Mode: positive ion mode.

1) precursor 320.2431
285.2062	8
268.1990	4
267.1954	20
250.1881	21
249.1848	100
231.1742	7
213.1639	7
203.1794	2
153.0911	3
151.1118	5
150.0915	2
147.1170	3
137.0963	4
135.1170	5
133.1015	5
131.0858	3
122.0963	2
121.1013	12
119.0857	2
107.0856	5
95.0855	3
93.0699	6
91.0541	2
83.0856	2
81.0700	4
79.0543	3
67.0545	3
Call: Likely formula C16H30O5 ([M+NH4]+, ion C16H34NO5+). Confidence 0.99. Observed at 235 s.
Peak assignments: 93.0699 = C7H9+ | 107.0856 = C8H11+ | 121.1013 = C9H13+ | 133.1015 = C10H13+ | 135.1170 = C10H15+ | 151.1118 = C10H15O+ | 231.1742 = C16H23O+ (loss of H11NO4) | 249.1848 = C16H25O2+ (loss of H9NO3) | 267.1954 = C16H27O3+ (loss of 2 H2O + NH3) | 285.2062 = C16H29O4+ (loss of H2O + NH3)

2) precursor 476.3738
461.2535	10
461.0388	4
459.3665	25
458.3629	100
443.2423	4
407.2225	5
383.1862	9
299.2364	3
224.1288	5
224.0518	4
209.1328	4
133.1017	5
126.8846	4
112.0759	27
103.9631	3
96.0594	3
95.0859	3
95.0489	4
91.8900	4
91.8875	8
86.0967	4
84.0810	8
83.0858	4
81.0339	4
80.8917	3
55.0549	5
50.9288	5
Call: Composition C29H50NO4+; not identified further. Confidence 0.98. Observed at 212 s.
Peak assignments: 55.0549 = C4H7+ | 84.0810 = C5H10N+ | 86.0967 = C5H12N+ | 112.0759 = C6H10NO+ | 133.1017 = C10H13+ | 209.1328 = C16H17+ | 224.1288 = C12H18NO3+ | 458.3629 = C29H48NO3+ (loss of H2O)

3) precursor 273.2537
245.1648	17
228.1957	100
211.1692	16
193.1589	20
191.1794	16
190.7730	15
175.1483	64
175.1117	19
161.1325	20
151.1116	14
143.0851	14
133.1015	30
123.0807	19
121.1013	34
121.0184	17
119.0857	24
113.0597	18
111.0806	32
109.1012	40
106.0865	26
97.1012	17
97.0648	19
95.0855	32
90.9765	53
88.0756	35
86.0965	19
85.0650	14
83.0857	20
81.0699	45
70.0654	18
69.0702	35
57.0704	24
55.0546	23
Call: Composition C15H33N2O2+; not identified further. This ion alone may not settle the call. Confidence 0.94. Observed at 277 s.
Peak assignments: 55.0546 = C4H7+ | 57.0704 = C4H9+ | 69.0702 = C5H9+ | 70.0654 = C4H8N+ | 81.0699 = C6H9+ | 83.0857 = C6H11+ | 85.0650 = C5H9O+ | 86.0965 = C5H12N+ | 88.0756 = C4H10NO+ | 95.0855 = C7H11+ | 97.0648 = C6H9O+ | 97.1012 = C7H13+ | 106.0865 = C4H12NO2+ | 109.1012 = C8H13+ | 111.0806 = C7H11O+ | 113.0597 = C6H9O2+ | 119.0857 = C9H11+ | 121.1013 = C9H13+ | 123.0807 = C8H11O+ | 133.1015 = C10H13+ | 191.1794 = C14H23+ (loss of CH10N2O2) | 228.1957 = C13H26NO2+ (loss of C2H7N)

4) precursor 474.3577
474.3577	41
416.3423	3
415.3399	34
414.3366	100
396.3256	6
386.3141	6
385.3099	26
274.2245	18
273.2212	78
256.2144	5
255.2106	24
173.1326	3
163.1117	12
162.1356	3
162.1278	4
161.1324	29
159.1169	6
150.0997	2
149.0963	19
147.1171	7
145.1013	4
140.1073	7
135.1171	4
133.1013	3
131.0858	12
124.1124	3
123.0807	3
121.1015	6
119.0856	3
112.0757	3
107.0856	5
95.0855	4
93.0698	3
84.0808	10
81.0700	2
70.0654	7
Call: Composition C29H48NO4+; not identified further. Confidence 0.99. Observed at 240 s.
Peak assignments: 70.0654 = C4H8N+ | 84.0808 = C5H10N+ | 107.0856 = C8H11+ | 121.1015 = C9H13+ | 131.0858 = C10H11+ | 140.1073 = C8H14NO+ | 145.1013 = C11H13+ | 147.1171 = C11H15+ | 149.0963 = C10H13O+ | 159.1169 = C12H15+ | 161.1324 = C12H17+ | 163.1117 = C11H15O+ | 255.2106 = C19H27+ | 273.2212 = C19H29O+ | 385.3099 = C26H41O2+ (loss of C3H7NO2) | 396.3256 = C27H42NO+ (loss of C2H6O3) | 414.3366 = C27H44NO2+ (loss of C2H4O2) | 474.3577 = C29H48NO4+ (precursor)

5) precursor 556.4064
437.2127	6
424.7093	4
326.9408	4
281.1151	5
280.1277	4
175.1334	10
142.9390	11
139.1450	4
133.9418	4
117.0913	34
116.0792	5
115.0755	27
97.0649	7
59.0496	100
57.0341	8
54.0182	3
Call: Likely formula C27H54O10 ([M+NH4]+, ion C27H58NO10+). Confidence 0.93. Observed at 263 s.
Peak assignments: 57.0341 = C3H5O+ | 59.0496 = C3H7O+ | 97.0649 = C6H9O+ | 115.0755 = C6H11O2+ | 117.0913 = C6H13O2+ | 175.1334 = C9H19O3+
Chance of each structure for C27H54O10 [M+NH4]+: 0.11 CC(O)COC(C)COC(C)COC(C)COC(C)COC(C)COC(C)COC(C)COCC1CO1 (in silico) | 0.03 CC(CO)OCC(C)OCC(C)OCC(C)OCC(C)OCC(C)OCC(C)OCC(C)OCC1CO1 (in silico) | 0.86 not listed

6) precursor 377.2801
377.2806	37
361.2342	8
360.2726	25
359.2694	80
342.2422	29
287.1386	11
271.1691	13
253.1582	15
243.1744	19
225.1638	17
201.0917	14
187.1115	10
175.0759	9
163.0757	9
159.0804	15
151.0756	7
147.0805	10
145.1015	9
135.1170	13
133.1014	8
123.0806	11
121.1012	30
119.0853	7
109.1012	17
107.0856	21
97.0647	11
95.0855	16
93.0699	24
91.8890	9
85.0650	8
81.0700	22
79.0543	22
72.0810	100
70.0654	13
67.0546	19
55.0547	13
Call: Likely formula C22H36N2O3 ([M+H]+, ion C22H37N2O3+). Confidence 0.91. Observed at 222 s.
Peak assignments: 55.0547 = C4H7+ | 67.0546 = C5H7+ | 70.0654 = C4H8N+ | 72.0810 = C4H10N+ | 79.0543 = C6H7+ | 81.0700 = C6H9+ | 85.0650 = C5H9O+ | 93.0699 = C7H9+ | 95.0855 = C7H11+ | 97.0647 = C6H9O+ | 107.0856 = C8H11+ | 109.1012 = C8H13+ | 119.0853 = C9H11+ | 121.1012 = C9H13+ | 123.0806 = C8H11O+ | 133.1014 = C10H13+ | 135.1170 = C10H15+ | 145.1015 = C11H13+ | 147.0805 = C10H11O+ | 151.0756 = C9H11O2+ | 159.0804 = C11H11O+ | 163.0757 = C10H11O2+ | 175.0759 = C11H11O2+ | 187.1115 = C13H15O+ | 201.0917 = C13H13O2+ | 243.1744 = C17H23O+ | 342.2422 = C22H32NO2+ (loss of H2O + NH3) | 359.2694 = C22H35N2O2+ (loss of H2O) | 377.2806 = C22H37N2O3+ (precursor)

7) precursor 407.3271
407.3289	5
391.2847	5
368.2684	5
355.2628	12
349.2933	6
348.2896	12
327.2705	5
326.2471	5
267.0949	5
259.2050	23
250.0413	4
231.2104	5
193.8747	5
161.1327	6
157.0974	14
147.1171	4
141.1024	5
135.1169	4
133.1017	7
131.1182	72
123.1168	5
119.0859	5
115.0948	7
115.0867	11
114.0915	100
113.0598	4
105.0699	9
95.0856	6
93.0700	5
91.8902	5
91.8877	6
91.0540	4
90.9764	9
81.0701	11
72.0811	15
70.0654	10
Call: Composition C24H43N2O3+; not identified further. Confidence 0.94. Observed at 269 s.
Peak assignments: 70.0654 = C4H8N+ | 72.0811 = C4H10N+ | 81.0701 = C6H9+ | 91.0540 = C7H7+ | 93.0700 = C7H9+ | 95.0856 = C7H11+ | 105.0699 = C8H9+ | 113.0598 = C6H9O2+ | 114.0915 = C6H12NO+ | 115.0867 = C5H11N2O+ | 119.0859 = C9H11+ | 123.1168 = C9H15+ | 131.1182 = C6H15N2O+ | 133.1017 = C10H13+ | 135.1169 = C10H15+ | 141.1024 = C7H13N2O+ | 147.1171 = C11H15+ | 157.0974 = C7H13N2O2+ | 161.1327 = C12H17+ | 231.2104 = C17H27+ | 259.2050 = C18H27O+ | 348.2896 = C22H38NO2+ (loss of C2H5NO) | 407.3289 = C24H43N2O3+ (precursor)

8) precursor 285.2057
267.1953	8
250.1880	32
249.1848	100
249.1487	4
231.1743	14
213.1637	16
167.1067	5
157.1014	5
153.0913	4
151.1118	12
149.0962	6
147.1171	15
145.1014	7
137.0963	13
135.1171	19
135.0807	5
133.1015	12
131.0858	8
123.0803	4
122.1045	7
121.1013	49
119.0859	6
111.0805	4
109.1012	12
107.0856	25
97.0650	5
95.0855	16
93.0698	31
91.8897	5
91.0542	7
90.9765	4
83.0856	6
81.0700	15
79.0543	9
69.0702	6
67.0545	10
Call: Composition C16H29O4+; not identified further. Confidence 1.00. Observed at 238 s.
Peak assignments: 67.0545 = C5H7+ | 69.0702 = C5H9+ | 79.0543 = C6H7+ | 81.0700 = C6H9+ | 83.0856 = C6H11+ | 91.0542 = C7H7+ | 93.0698 = C7H9+ | 95.0855 = C7H11+ | 97.0650 = C6H9O+ | 107.0856 = C8H11+ | 109.1012 = C8H13+ | 111.0805 = C7H11O+ | 119.0859 = C9H11+ | 121.1013 = C9H13+ | 123.0803 = C8H11O+ | 131.0858 = C10H11+ | 133.1015 = C10H13+ | 135.0807 = C9H11O+ | 135.1171 = C10H15+ | 137.0963 = C9H13O+ | 145.1014 = C11H13+ | 147.1171 = C11H15+ | 149.0962 = C10H13O+ | 151.1118 = C10H15O+ | 153.0913 = C9H13O2+ | 167.1067 = C10H15O2+ | 213.1637 = C16H21+ (loss of H8O4) | 231.1743 = C16H23O+ (loss of 3 H2O) | 249.1848 = C16H25O2+ (loss of 2 H2O) | 267.1953 = C16H27O3+ (loss of H2O)

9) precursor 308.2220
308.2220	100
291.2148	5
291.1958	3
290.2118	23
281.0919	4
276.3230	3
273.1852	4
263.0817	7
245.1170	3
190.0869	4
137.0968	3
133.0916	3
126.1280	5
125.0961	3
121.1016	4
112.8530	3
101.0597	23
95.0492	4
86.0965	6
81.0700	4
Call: Composition C18H30NO3+; not identified further. Confidence 0.98. Observed at 208 s.
Peak assignments: 81.0700 = C6H9+ | 86.0965 = C5H12N+ | 95.0492 = C6H7O+ | 101.0597 = C5H9O2+ | 121.1016 = C9H13+ | 125.0961 = C8H13O+ | 126.1280 = C8H16N+ | 137.0968 = C9H13O+ | 273.1852 = C18H25O2+ (loss of H2O + NH3) | 290.2118 = C18H28NO2+ (loss of H2O) | 291.1958 = C18H27O3+ (loss of NH3) | 308.2220 = C18H30NO3+ (precursor)

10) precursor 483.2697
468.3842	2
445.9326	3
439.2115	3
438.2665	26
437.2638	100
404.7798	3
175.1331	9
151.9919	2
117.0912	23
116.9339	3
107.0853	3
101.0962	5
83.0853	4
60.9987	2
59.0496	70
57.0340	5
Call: Level 4: C24H38N2O8 | [M+H]+. Observed at 296 s.
Peak assignments: 57.0340 = C3H5O+ | 59.0496 = C3H7O+ | 101.0962 = C6H13O+ | 117.0912 = C6H13O2+ | 175.1331 = C9H19O3+ | 437.2638 = C23H37N2O6+ (loss of CH2O2)

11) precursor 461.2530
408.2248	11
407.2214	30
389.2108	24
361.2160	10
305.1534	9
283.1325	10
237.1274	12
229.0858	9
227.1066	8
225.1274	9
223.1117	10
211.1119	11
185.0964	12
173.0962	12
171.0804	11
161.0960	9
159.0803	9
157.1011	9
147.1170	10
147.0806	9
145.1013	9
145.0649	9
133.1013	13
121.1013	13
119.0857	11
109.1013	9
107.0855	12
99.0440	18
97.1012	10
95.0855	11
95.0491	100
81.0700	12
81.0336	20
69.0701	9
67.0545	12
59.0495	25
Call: Likely formula C26H36O7 ([M+H]+, ion C26H37O7+). Confidence 0.95. Observed at 236 s.
Peak assignments: 59.0495 = C3H7O+ | 67.0545 = C5H7+ | 69.0701 = C5H9+ | 81.0336 = C5H5O+ | 81.0700 = C6H9+ | 95.0491 = C6H7O+ | 95.0855 = C7H11+ | 97.1012 = C7H13+ | 99.0440 = C5H7O2+ | 107.0855 = C8H11+ | 109.1013 = C8H13+ | 119.0857 = C9H11+ | 121.1013 = C9H13+ | 133.1013 = C10H13+ | 145.0649 = C10H9O+ | 145.1013 = C11H13+ | 147.0806 = C10H11O+ | 147.1170 = C11H15+ | 157.1011 = C12H13+ | 159.0803 = C11H11O+ | 161.0960 = C11H13O+ | 171.0804 = C12H11O+ | 173.0962 = C12H13O+ | 185.0964 = C13H13O+ | 211.1119 = C15H15O+ | 223.1117 = C16H15O+ | 225.1274 = C16H17O+ | 227.1066 = C15H15O2+ | 229.0858 = C14H13O3+ | 237.1274 = C17H17O+ | 283.1325 = C18H19O3+ | 361.2160 = C25H29O2+ | 389.2108 = C26H29O3+ (loss of H8O4) | 407.2214 = C26H31O4+ (loss of 3 H2O)

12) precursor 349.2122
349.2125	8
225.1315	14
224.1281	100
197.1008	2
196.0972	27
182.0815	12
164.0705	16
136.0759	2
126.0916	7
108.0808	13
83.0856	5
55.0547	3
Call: Ion formula probably C19H29N2O4+. This ion alone may not settle the call. Confidence 0.68. Observed at 200 s.
Peak assignments: 83.0856 = C6H11+ | 108.0808 = C7H10N+ | 126.0916 = C7H12NO+ | 164.0705 = C9H10NO2+ | 182.0815 = C9H12NO3+ | 196.0972 = C10H14NO3+ | 224.1281 = C12H18NO3+ | 349.2125 = C19H29N2O4+ (precursor)

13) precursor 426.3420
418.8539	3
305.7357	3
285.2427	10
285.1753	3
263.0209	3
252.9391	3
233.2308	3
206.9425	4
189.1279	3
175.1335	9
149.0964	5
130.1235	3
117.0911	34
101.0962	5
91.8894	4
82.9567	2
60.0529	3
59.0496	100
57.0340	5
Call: Likely formula C21H44O7 ([M+NH4]+, ion C21H48NO7+). Confidence 0.93. Observed at 279 s.
Peak assignments: 57.0340 = C3H5O+ | 59.0496 = C3H7O+ | 101.0962 = C6H13O+ | 117.0911 = C6H13O2+ | 149.0964 = C10H13O+ | 175.1335 = C9H19O3+
Chance of each structure for C21H44O7 [M+NH4]+: 0.13 CC(O)COC(C)COC(C)COC(C)COC(C)COC(C)COC(C)C (in silico) | 0.09 CC(C)OC(C)COC(C)COC(C)COC(C)COC(C)COC(C)CO | 0.03 CCCOC(C)COC(C)COC(C)COC(C)COC(C)COC(C)CO (in silico) | 0.75 not listed

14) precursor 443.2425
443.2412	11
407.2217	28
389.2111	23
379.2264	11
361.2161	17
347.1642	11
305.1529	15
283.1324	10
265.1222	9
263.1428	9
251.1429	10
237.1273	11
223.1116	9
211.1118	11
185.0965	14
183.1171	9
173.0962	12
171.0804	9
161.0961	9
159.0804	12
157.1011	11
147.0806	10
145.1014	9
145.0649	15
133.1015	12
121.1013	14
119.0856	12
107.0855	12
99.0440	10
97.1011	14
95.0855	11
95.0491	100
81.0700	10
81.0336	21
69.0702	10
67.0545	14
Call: Composition C26H35O6+; not identified further. Confidence 1.00. Observed at 236 s.
Peak assignments: 67.0545 = C5H7+ | 69.0702 = C5H9+ | 81.0336 = C5H5O+ | 81.0700 = C6H9+ | 95.0491 = C6H7O+ | 95.0855 = C7H11+ | 97.1011 = C7H13+ | 99.0440 = C5H7O2+ | 107.0855 = C8H11+ | 119.0856 = C9H11+ | 121.1013 = C9H13+ | 133.1015 = C10H13+ | 145.0649 = C10H9O+ | 145.1014 = C11H13+ | 147.0806 = C10H11O+ | 157.1011 = C12H13+ | 159.0804 = C11H11O+ | 161.0961 = C11H13O+ | 171.0804 = C12H11O+ | 173.0962 = C12H13O+ | 183.1171 = C14H15+ | 185.0965 = C13H13O+ | 211.1118 = C15H15O+ | 223.1116 = C16H15O+ | 237.1273 = C17H17O+ | 251.1429 = C18H19O+ | 263.1428 = C19H19O+ | 265.1222 = C18H17O2+ | 283.1324 = C18H19O3+ | 347.1642 = C23H23O3+ (loss of C3H12O3) | 361.2161 = C25H29O2+ (loss of CH6O4) | 379.2264 = C25H31O3+ (loss of CH2O2 + H2O) | 389.2111 = C26H29O3+ (loss of 3 H2O) | 407.2217 = C26H31O4+ (loss of 2 H2O) | 443.2412 = C26H35O6+ (precursor)

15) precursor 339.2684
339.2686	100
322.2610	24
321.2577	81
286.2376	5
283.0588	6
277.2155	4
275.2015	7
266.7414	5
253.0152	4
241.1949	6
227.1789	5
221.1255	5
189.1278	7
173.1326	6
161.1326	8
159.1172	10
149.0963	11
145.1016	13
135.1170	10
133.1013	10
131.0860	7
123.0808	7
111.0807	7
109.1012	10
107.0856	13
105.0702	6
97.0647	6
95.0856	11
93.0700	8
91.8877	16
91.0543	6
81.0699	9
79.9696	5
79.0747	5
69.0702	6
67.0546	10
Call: Ion formula probably C24H35O+. Confidence 0.57. Observed at 298 s.
Peak assignments: 67.0546 = C5H7+ | 69.0702 = C5H9+ | 81.0699 = C6H9+ | 91.0543 = C7H7+ | 93.0700 = C7H9+ | 95.0856 = C7H11+ | 97.0647 = C6H9O+ | 105.0702 = C8H9+ | 107.0856 = C8H11+ | 109.1012 = C8H13+ | 111.0807 = C7H11O+ | 123.0808 = C8H11O+ | 131.0860 = C10H11+ | 133.1013 = C10H13+ | 135.1170 = C10H15+ | 145.1016 = C11H13+ | 149.0963 = C10H13O+ | 159.1172 = C12H15+ | 161.1326 = C12H17+ | 173.1326 = C13H17+ | 189.1278 = C13H17O+ | 227.1789 = C17H23+ | 241.1949 = C18H25+ (loss of C6H10O) | 321.2577 = C24H33+ (loss of H2O) | 339.2686 = C24H35O+ (precursor)

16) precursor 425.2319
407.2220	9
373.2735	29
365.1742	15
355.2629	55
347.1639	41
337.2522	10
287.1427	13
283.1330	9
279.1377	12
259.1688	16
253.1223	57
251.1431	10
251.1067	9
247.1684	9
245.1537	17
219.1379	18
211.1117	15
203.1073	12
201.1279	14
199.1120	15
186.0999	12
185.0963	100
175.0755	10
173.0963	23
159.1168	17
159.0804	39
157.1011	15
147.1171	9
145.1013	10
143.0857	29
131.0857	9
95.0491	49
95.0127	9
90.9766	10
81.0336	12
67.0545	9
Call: Composition C26H33O5+; not identified further. Confidence 0.96. Observed at 237 s.
Peak assignments: 67.0545 = C5H7+ | 81.0336 = C5H5O+ | 95.0127 = C5H3O2+ | 95.0491 = C6H7O+ | 131.0857 = C10H11+ | 143.0857 = C11H11+ | 145.1013 = C11H13+ | 147.1171 = C11H15+ | 157.1011 = C12H13+ | 159.0804 = C11H11O+ | 159.1168 = C12H15+ | 173.0963 = C12H13O+ | 175.0755 = C11H11O2+ | 185.0963 = C13H13O+ | 199.1120 = C14H15O+ | 201.1279 = C14H17O+ | 203.1073 = C13H15O2+ | 211.1117 = C15H15O+ | 219.1379 = C14H19O2+ | 245.1537 = C16H21O2+ | 251.1067 = C17H15O2+ | 251.1431 = C18H19O+ | 253.1223 = C17H17O2+ | 259.1688 = C17H23O2+ | 279.1377 = C19H19O2+ | 283.1330 = C18H19O3+ | 337.2522 = C24H33O+ (loss of C2O4) | 347.1639 = C23H23O3+ (loss of C3H10O2) | 365.1742 = C23H25O4+ (loss of C3H8O) | 407.2220 = C26H31O4+ (loss of H2O)

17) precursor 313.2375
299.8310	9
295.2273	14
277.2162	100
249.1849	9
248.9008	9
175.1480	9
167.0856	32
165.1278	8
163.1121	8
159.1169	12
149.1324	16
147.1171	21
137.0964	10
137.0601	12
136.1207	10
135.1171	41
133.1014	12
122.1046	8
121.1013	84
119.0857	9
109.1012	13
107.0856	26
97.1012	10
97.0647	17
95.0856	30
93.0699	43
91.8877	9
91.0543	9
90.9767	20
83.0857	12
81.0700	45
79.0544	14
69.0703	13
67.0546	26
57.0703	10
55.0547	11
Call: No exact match. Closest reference: FA 18:2;O3 ([M+H-H2O]+ 311.2217), shifted by +2.0157 (+H2). Ion formula C18H33O4+. The link is tentative. Observed at 262 s.
Peak assignments: 55.0547 = C4H7+ | 57.0703 = C4H9+ | 67.0546 = C5H7+ | 69.0703 = C5H9+ | 79.0544 = C6H7+ | 81.0700 = C6H9+ | 83.0857 = C6H11+ | 91.0543 = C7H7+ | 93.0699 = C7H9+ | 95.0856 = C7H11+ | 97.0647 = C6H9O+ | 97.1012 = C7H13+ | 107.0856 = C8H11+ | 109.1012 = C8H13+ | 119.0857 = C9H11+ | 121.1013 = C9H13+ | 133.1014 = C10H13+ | 135.1171 = C10H15+ | 137.0964 = C9H13O+ | 147.1171 = C11H15+ | 149.1324 = C11H17+ | 159.1169 = C12H15+ | 163.1121 = C11H15O+ | 165.1278 = C11H17O+ | 277.2162 = C18H29O2+ (loss of 2 H2O) | 295.2273 = C18H31O3+ (loss of H2O)

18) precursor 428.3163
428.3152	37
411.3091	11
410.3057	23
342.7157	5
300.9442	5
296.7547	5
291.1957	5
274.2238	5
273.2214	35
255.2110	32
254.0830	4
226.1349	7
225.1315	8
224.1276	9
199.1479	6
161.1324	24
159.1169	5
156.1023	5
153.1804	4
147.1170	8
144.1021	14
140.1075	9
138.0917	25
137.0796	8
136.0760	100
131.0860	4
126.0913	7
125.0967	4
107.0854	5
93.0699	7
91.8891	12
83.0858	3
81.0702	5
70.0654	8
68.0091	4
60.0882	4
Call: Composition C27H42NO3+; not identified further. Class: Steroids and steroid derivatives. Confidence 1.00. Observed at 217 s.
Peak assignments: 70.0654 = C4H8N+ | 81.0702 = C6H9+ | 93.0699 = C7H9+ | 107.0854 = C8H11+ | 126.0913 = C7H12NO+ | 136.0760 = C8H10NO+ | 138.0917 = C8H12NO+ | 140.1075 = C8H14NO+ | 144.1021 = C7H14NO2+ | 147.1170 = C11H15+ | 156.1023 = C8H14NO2+ | 159.1169 = C12H15+ | 161.1324 = C12H17+ | 199.1479 = C15H19+ | 224.1276 = C12H18NO3+ | 255.2110 = C19H27+ | 273.2214 = C19H29O+ | 291.1957 = C18H27O3+ | 410.3057 = C27H40NO2+ (loss of H2O) | 428.3152 = C27H42NO3+ (precursor)
